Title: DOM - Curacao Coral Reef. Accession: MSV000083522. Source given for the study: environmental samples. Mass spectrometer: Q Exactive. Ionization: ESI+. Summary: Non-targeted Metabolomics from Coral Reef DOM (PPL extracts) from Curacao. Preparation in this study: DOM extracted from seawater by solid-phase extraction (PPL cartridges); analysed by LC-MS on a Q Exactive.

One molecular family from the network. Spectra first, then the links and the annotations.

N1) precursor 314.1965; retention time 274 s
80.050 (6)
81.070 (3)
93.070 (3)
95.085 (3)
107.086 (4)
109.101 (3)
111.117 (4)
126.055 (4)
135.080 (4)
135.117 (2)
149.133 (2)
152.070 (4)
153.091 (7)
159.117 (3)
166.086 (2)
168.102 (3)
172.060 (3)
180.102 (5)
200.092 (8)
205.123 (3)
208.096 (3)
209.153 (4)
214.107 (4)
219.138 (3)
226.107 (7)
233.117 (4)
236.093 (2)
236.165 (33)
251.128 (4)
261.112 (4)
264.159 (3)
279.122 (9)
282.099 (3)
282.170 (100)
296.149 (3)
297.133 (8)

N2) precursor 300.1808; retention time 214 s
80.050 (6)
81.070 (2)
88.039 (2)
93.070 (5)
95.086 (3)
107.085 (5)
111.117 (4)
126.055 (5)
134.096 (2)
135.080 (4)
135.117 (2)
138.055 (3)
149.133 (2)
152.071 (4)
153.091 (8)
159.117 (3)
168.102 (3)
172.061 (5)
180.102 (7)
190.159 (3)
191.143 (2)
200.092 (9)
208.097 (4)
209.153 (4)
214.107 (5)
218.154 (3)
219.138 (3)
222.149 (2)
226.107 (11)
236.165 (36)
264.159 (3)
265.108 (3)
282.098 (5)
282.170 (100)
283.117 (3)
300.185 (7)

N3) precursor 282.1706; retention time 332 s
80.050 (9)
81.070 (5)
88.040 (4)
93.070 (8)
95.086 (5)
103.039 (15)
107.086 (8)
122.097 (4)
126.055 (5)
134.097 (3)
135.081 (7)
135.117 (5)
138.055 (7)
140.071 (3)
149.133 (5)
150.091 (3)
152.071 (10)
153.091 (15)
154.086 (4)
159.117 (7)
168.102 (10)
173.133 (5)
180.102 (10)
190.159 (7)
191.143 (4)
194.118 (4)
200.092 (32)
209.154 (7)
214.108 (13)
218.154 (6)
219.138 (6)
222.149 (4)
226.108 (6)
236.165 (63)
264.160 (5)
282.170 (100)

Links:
N2 - N3: 18.010 (+H2O)
N1 - N2: 14.016 (+CH2)

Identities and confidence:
N3: Peaks explained: 236.165 C14H22NO2+, 214.108 C10H16NO4+, 200.092 C9H14NO4+, 180.102 C10H14NO2+, 153.091 C9H13O2+, 152.071 C8H10NO2+. C15H23NO4, seen as [M+H]+. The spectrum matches Dainic Acid A, CC(C)=CCC=C(C)C1CNC(C(=O)O)C1CC(=O)O (MSI level 2). (Organic acids and derivatives / Carboxylic acids and derivatives)
N2: Fragment formulas: 282.170 C15H24NO4+, 236.165 C14H22NO2+, 226.107 C11H16NO4+, 200.092 C9H14NO4+, 180.102 C10H14NO2+, 153.091 C9H13O2+. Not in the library, but it fragments like Dainic Acid A (CC(C)=CCC=C(C)C1CNC(C(=O)O)C1CC(=O)O) offset by +18.0106 = +H2O. Ion formula C15H26NO5+. The formula is firmer than the structure.
N1: Likely formula C16H27NO5 ([M+H]+, ion C16H28NO5+).
